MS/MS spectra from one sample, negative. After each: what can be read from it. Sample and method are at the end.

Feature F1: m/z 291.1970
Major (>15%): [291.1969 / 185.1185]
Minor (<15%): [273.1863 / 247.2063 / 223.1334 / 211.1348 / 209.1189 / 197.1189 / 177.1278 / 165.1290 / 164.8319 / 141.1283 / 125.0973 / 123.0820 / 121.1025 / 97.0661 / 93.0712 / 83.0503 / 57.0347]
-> Composition C18H27O3-; not identified further. Class: Fatty Acyls. CE 27.5.
Peak assignments: 291.1969: C18H27O3- precursor; 273.1863: C18H25O2-; 247.2063: C17H27O-; 223.1334: C13H19O3-; 211.1348: C12H19O3-; 209.1189: C12H17O3-; 197.1189: C11H17O3-; 185.1185: C10H17O3-; 177.1278: C12H17O-; 125.0973: C8H13O-; 123.0820: C8H11O-; 121.1025: C9H13-; 97.0661: C6H9O-; 93.0712: C7H9-; 57.0347: C3H5O-

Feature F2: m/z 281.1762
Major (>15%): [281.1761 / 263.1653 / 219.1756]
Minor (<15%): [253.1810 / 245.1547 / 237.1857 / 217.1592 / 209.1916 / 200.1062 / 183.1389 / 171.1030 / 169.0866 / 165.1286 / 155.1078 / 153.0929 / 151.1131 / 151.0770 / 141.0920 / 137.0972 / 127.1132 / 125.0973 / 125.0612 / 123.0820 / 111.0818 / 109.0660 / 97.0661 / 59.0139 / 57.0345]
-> Composition C16H25O4-; not identified further. CE 27.5.
Peak assignments: 281.1761: C16H25O4- precursor; 263.1653: C16H23O3-; 253.1810: C15H25O3-; 245.1547: C16H21O2-; 237.1857: C15H25O2-; 219.1756: C15H23O-; 217.1592: C15H21O-; 209.1916: C14H25O-; 183.1389: C11H19O2-; 171.1030: C9H15O3-; 169.0866: C9H13O3-; 165.1286: C11H17O-; 155.1078: C9H15O2-; 153.0929: C9H13O2-; 151.1131: C10H15O-; 151.0770: C9H11O2-; 141.0920: C8H13O2-; 137.0972: C9H13O-; 127.1132: C8H15O-; 125.0973: C8H13O-; 125.0612: C7H9O2-; 123.0820: C8H11O-; 111.0818: C7H11O-; 109.0660: C7H9O-; 97.0661: C6H9O-; 59.0139: C2H3O2-; 57.0345: C3H5O-

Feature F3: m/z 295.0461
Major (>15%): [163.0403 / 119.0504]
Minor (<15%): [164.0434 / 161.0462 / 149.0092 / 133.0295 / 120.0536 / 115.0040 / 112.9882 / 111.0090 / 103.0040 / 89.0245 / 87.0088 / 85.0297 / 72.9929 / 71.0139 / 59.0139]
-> Ion C13H11O8-, likely [M-H]- of C13H12O8; structure open. Class: Cinnamic acids and derivatives. CE 27.5.
Ranked candidates for C13H12O8 [M-H]-: Coutaric acid, O=C(C=Cc1ccc(O)cc1)OC(C(=O)O)C(O)C(=O)O, p=0.46; O=C(C=Cc1ccc(O)cc1)OC(=O)C(O)C(O)C(=O)O, p=0.05; not listed, p=0.49
Peak assignments: 163.0403: C9H7O3-; 149.0092: C4H5O6-; 119.0504: C8H7O-; 112.9882: C4HO4-; 87.0088: C3H3O3-; 59.0139: C2H3O2-

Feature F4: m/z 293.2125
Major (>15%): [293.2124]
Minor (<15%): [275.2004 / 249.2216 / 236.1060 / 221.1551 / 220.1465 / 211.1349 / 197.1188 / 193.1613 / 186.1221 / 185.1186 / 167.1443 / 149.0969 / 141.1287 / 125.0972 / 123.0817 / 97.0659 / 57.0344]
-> Composition C18H29O3-; not identified further. Class: Fatty Acyls. CE 27.5.
Peak assignments: 293.2124: C18H29O3- precursor; 249.2216: C17H29O-; 221.1551: C14H21O2-; 220.1465: C14H20O2-•; 211.1349: C12H19O3-; 197.1188: C11H17O3-; 185.1186: C10H17O3-; 167.1443: C11H19O-; 149.0969: C10H13O-; 141.1287: C9H17O-; 125.0972: C8H13O-; 123.0817: C8H11O-; 97.0659: C6H9O-; 57.0344: C3H5O-

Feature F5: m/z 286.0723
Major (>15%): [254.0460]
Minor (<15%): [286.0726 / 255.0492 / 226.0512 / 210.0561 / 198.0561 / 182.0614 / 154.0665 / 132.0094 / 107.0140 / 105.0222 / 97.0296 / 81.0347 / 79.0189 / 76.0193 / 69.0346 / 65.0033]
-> Ion C15H12NO5-, likely [M-H]- of C15H13NO5; structure open. Class: Benzene and substituted derivatives. CE 27.5.
Peak assignments: 286.0726: C15H12NO5- precursor; 254.0460: C14H8NO4-; 210.0561: C13H8NO2-

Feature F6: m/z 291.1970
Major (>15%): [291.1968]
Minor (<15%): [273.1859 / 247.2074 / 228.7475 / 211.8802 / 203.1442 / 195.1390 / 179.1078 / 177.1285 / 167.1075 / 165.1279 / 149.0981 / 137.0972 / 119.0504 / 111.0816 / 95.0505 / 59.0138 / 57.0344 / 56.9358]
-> Composition C18H27O3-; not identified further. Class: Fatty Acyls. CE 27.5.
Peak assignments: 291.1968: C18H27O3- precursor; 273.1859: C18H25O2-; 247.2074: C17H27O-; 203.1442: C14H19O-; 195.1390: C12H19O2-; 179.1078: C11H15O2-; 177.1285: C12H17O-; 167.1075: C10H15O2-; 165.1279: C11H17O-; 149.0981: C10H13O-; 137.0972: C9H13O-; 119.0504: C8H7O-; 111.0816: C7H11O-; 95.0505: C6H7O-; 59.0138: C2H3O2-; 57.0344: C3H5O-

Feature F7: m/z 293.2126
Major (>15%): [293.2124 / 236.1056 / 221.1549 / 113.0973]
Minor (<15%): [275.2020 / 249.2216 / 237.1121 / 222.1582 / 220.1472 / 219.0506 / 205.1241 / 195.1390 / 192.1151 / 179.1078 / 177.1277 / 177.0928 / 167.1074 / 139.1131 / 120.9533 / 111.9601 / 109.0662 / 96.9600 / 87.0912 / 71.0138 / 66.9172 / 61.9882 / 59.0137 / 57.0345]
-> Composition C18H29O3-; not identified further. Class: Fatty Acyls. CE 27.5.
Peak assignments: 293.2124: C18H29O3- precursor; 275.2020: C18H27O2-; 249.2216: C17H29O-; 221.1549: C14H21O2-; 220.1472: C14H20O2-•; 205.1241: C13H17O2-; 195.1390: C12H19O2-; 179.1078: C11H15O2-; 167.1074: C10H15O2-; 139.1131: C9H15O-; 113.0973: C7H13O-; 71.0138: C3H3O2-; 59.0137: C2H3O2-; 57.0345: C3H5O-

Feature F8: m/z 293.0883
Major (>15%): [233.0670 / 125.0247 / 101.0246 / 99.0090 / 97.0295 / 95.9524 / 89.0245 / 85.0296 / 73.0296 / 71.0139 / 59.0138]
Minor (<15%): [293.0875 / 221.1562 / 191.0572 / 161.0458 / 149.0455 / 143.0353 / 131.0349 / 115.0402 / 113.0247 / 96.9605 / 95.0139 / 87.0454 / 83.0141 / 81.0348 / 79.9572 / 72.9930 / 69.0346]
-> Composition C11H17O9-; not identified further. Class: Organooxygen compounds. CE 27.5.
Peak assignments: 293.0875: C11H17O9- precursor; 233.0670: C9H13O7-; 191.0572: C7H11O6-; 149.0455: C5H9O5-; 143.0353: C6H7O4-; 131.0349: C5H7O4-; 125.0247: C6H5O3-; 115.0402: C5H7O3-; 113.0247: C5H5O3-; 101.0246: C4H5O3-; 99.0090: C4H3O3-; 97.0295: C5H5O2-; 89.0245: C3H5O3-; 85.0296: C4H5O2-; 83.0141: C4H3O2-; 81.0348: C5H5O-; 73.0296: C3H5O2-; 71.0139: C3H3O2-; 69.0346: C4H5O-; 59.0138: C2H3O2-

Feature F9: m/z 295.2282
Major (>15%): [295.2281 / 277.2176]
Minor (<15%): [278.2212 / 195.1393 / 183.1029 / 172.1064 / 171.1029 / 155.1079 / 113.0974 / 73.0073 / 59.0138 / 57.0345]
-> Composition C18H31O3-; not identified further. Class: Fatty Acyls. CE 27.5.
Peak assignments: 295.2281: C18H31O3- precursor; 277.2176: C18H29O2-; 195.1393: C12H19O2-; 183.1029: C10H15O3-; 171.1029: C9H15O3-; 155.1079: C9H15O2-; 113.0974: C7H13O-; 59.0138: C2H3O2-

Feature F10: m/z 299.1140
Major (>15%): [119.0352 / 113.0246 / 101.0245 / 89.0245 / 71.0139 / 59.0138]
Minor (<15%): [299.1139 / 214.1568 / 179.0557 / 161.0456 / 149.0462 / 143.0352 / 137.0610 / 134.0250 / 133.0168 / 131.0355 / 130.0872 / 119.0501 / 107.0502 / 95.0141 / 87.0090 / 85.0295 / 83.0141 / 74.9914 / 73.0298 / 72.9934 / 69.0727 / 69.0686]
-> Level 2: Salidroside | C14H20O7 | [M-H]- | OCC1OC(OCCc2ccc(O)cc2)C(O)C(O)C1O A positional isomer or stereoisomer could give the same spectrum. Class: Organooxygen compounds. CE 27.5.
Peak assignments: 299.1139: C14H19O7- precursor; 137.0610: C8H9O2-; 119.0501: C8H7O-; 119.0352: C4H7O4-; 113.0246: C5H5O3-; 101.0245: C4H5O3-; 95.0141: C5H3O2-; 89.0245: C3H5O3-; 87.0090: C3H3O3-; 85.0295: C4H5O2-; 83.0141: C4H3O2-; 73.0298: C3H5O2-; 72.9934: C2HO3-; 71.0139: C3H3O2-; 59.0138: C2H3O2-

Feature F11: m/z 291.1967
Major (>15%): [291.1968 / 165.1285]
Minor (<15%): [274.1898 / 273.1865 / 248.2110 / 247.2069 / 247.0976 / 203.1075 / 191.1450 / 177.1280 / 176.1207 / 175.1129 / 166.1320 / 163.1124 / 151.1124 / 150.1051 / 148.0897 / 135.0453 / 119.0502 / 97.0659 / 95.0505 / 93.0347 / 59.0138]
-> Composition C18H27O3-; not identified further. Class: Fatty Acyls. CE 27.5.
Peak assignments: 291.1968: C18H27O3- precursor; 273.1865: C18H25O2-; 247.2069: C17H27O-; 203.1075: C13H15O2-; 165.1285: C11H17O-; 163.1124: C11H15O-; 135.0453: C8H7O2-; 97.0659: C6H9O-; 93.0347: C6H5O-

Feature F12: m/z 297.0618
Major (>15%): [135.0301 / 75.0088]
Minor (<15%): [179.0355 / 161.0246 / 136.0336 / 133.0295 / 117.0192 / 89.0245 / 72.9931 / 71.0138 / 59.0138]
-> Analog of 2-[(E)-3-(3,4-dihydroxyphenyl)prop-2-enoyl]oxy-3,4-dihydroxy-2-methylbutanoic acid (CC(OC(=O)C=Cc1ccc(O)c(O)c1)(C(=O)O)C(O)CO); mass difference -14.0157, -CH2. Formula C13H14O8, [M-H]-. Reads as one CH2 fewer (demethylated form or lower homolog). The link is tentative. CE 27.5.
Peak assignments: 179.0355: C9H7O4-; 161.0246: C9H5O3-; 135.0301: C4H7O5-; 133.0295: C8H5O2-; 89.0245: C3H5O3-; 75.0088: C2H3O3-; 72.9931: C2HO3-; 71.0138: C3H3O2-; 59.0138: C2H3O2-

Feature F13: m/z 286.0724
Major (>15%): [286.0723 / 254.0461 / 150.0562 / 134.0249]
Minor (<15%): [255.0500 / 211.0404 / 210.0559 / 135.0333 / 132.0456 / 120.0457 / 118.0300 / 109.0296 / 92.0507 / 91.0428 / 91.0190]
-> Ion C15H12NO5-, likely [M-H]- of C15H13NO5; structure open. Class: Benzene and substituted derivatives. CE 27.5.
Ranked candidates for C15H13NO5 [M-H]-: methyl 2-[(2,3-dihydroxybenzoyl)amino]benzoate, COC(=O)c1ccccc1NC(=O)c1cccc(O)c1O (in silico), p=0.12; methyl 2-[(2,5-dihydroxybenzoyl)amino]benzoate, COC(=O)c1ccccc1NC(=O)c1cc(O)ccc1O, p=0.08; methyl 2-[(2,4-dihydroxybenzoyl)amino]benzoate, COC(=O)c1ccccc1NC(=O)c1ccc(O)cc1O (in silico), p=0.06; COC(=O)c1cccc(N=Cc2ccc(O)cc2O)c1O, p=0.03; not listed, p=0.71
Peak assignments: 286.0723: C15H12NO5- precursor; 254.0461: C14H8NO4-; 211.0404: C13H7O3-; 150.0562: C8H8NO2-; 134.0249: C7H4NO2-; 120.0457: C7H6NO-; 118.0300: C7H4NO-; 92.0507: C6H6N-

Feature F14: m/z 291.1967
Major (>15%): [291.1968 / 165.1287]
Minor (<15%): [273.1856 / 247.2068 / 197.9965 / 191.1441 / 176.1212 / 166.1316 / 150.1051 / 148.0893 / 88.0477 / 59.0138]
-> Composition C18H27O3-; not identified further. Class: Fatty Acyls. CE 27.5.
Peak assignments: 291.1968: C18H27O3- precursor; 273.1856: C18H25O2-; 247.2068: C17H27O-; 191.1441: C13H19O-; 165.1287: C11H17O-

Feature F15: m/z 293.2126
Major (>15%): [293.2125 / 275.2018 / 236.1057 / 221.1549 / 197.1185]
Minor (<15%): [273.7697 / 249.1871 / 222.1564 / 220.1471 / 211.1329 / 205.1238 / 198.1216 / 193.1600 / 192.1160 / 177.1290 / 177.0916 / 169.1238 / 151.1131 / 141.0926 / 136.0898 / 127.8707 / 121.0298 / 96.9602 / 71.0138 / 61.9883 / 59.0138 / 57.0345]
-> Composition C18H29O3-; not identified further. Class: Fatty Acyls. CE 27.5.
Peak assignments: 293.2125: C18H29O3- precursor; 275.2018: C18H27O2-; 221.1549: C14H21O2-; 220.1471: C14H20O2-•; 197.1185: C11H17O3-; 193.1600: C13H21O-; 192.1160: C12H16O2-•; 177.0916: C11H13O2-; 169.1238: C10H17O2-; 59.0138: C2H3O2-

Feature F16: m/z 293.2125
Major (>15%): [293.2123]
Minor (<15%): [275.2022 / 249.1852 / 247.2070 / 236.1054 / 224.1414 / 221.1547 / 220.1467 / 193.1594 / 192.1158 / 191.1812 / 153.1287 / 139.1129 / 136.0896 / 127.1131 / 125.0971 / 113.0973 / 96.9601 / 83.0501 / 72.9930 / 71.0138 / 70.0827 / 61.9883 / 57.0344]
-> Composition C18H29O3-; not identified further. CE 27.5.
Peak assignments: 293.2123: C18H29O3- precursor; 275.2022: C18H27O2-; 249.1852: C16H25O2-; 247.2070: C17H27O-; 224.1414: C13H20O3-•; 221.1547: C14H21O2-; 220.1467: C14H20O2-•; 193.1594: C13H21O-; 192.1158: C12H16O2-•; 191.1812: C14H23-; 153.1287: C10H17O-; 139.1129: C9H15O-; 136.0896: C9H12O-•; 127.1131: C8H15O-; 125.0971: C8H13O-; 113.0973: C7H13O-; 83.0501: C5H7O-; 72.9930: C2HO3-; 71.0138: C3H3O2-; 57.0344: C3H5O-

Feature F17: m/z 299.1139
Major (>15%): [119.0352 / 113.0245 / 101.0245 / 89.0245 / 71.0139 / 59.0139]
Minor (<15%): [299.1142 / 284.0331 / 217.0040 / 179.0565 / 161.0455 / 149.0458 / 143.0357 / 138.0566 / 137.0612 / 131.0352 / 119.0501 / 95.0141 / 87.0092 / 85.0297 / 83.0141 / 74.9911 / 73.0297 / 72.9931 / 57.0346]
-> C14H20O7, seen as [M-H]-. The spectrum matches Salidroside, O1C(CO)C(O)C(O)C(O)C1OCCc1ccc(O)cc1 (MSI level 2). Regioisomers cannot be ruled out by MS2. Compound class: Organic oxygen compounds > Organooxygen compounds. CE 27.5.
Peak assignments: 299.1142: C14H19O7- precursor; 137.0612: C8H9O2-; 119.0501: C8H7O-; 119.0352: C4H7O4-; 113.0245: C5H5O3-; 101.0245: C4H5O3-; 95.0141: C5H3O2-; 89.0245: C3H5O3-; 87.0092: C3H3O3-; 85.0297: C4H5O2-; 83.0141: C4H3O2-; 73.0297: C3H5O2-; 72.9931: C2HO3-; 71.0139: C3H3O2-; 59.0139: C2H3O2-; 57.0346: C3H5O-

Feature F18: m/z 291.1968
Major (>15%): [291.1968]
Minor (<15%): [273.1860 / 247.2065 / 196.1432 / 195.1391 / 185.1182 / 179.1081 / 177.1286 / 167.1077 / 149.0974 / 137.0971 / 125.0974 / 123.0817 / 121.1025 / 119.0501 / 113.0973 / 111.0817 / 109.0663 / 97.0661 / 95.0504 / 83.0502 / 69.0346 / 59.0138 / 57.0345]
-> Composition C18H27O3-; not identified further. Class: Fatty Acyls. CE 27.5.
Peak assignments: 291.1968: C18H27O3- precursor; 273.1860: C18H25O2-; 247.2065: C17H27O-; 195.1391: C12H19O2-; 185.1182: C10H17O3-; 179.1081: C11H15O2-; 177.1286: C12H17O-; 167.1077: C10H15O2-; 149.0974: C10H13O-; 137.0971: C9H13O-; 125.0974: C8H13O-; 123.0817: C8H11O-; 121.1025: C9H13-; 119.0501: C8H7O-; 113.0973: C7H13O-; 111.0817: C7H11O-; 109.0663: C7H9O-; 97.0661: C6H9O-; 95.0504: C6H7O-; 83.0502: C5H7O-; 69.0346: C4H5O-; 59.0138: C2H3O2-; 57.0345: C3H5O-

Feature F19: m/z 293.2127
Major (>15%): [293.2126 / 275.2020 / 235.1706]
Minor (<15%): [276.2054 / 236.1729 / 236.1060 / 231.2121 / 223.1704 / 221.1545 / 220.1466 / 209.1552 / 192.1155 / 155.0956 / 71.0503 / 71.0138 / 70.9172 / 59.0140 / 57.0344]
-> Composition C18H29O3-; not identified further. Class: Fatty Acyls. CE 27.5.
Peak assignments: 293.2126: C18H29O3- precursor; 275.2020: C18H27O2-; 235.1706: C15H23O2-; 231.2121: C17H27-; 223.1704: C14H23O2-; 221.1545: C14H21O2-; 71.0503: C4H7O-; 59.0140: C2H3O2-

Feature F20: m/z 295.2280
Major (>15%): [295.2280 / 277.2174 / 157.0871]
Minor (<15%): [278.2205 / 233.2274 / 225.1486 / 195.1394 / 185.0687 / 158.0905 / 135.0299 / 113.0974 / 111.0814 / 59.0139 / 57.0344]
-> Composition C18H31O3-; not identified further. Class: Fatty Acyls. CE 27.5.
Peak assignments: 295.2280: C18H31O3- precursor; 277.2174: C18H29O2-; 195.1394: C12H19O2-; 157.0871: C8H13O3-; 113.0974: C7H13O-; 59.0139: C2H3O2-

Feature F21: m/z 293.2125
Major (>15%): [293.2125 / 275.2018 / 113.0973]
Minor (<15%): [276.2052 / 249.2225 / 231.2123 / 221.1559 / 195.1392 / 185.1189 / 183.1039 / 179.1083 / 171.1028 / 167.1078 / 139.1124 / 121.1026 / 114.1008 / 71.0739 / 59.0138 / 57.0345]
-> Composition C18H29O3-; not identified further. Class: Fatty Acyls. CE 27.5.
Peak assignments: 293.2125: C18H29O3- precursor; 275.2018: C18H27O2-; 249.2225: C17H29O-; 231.2123: C17H27-; 221.1559: C14H21O2-; 195.1392: C12H19O2-; 185.1189: C10H17O3-; 179.1083: C11H15O2-; 171.1028: C9H15O3-; 167.1078: C10H15O2-; 139.1124: C9H15O-; 121.1026: C9H13-; 113.0973: C7H13O-; 59.0138: C2H3O2-; 57.0345: C3H5O-

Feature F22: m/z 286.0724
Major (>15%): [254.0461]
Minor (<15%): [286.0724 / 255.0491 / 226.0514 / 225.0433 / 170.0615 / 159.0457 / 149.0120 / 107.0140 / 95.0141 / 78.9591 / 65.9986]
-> Ion C15H12NO5-, likely [M-H]- of C15H13NO5; structure open. Class: Benzene and substituted derivatives. CE 27.5.
Peak assignments: 286.0724: C15H12NO5- precursor; 254.0461: C14H8NO4-

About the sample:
Study organism: Aconitum carmichaelii
Instrument: Q Exactive
Study: Reference metabolome of Aconitum carmichaelii, several tissues, redundant spectra removed
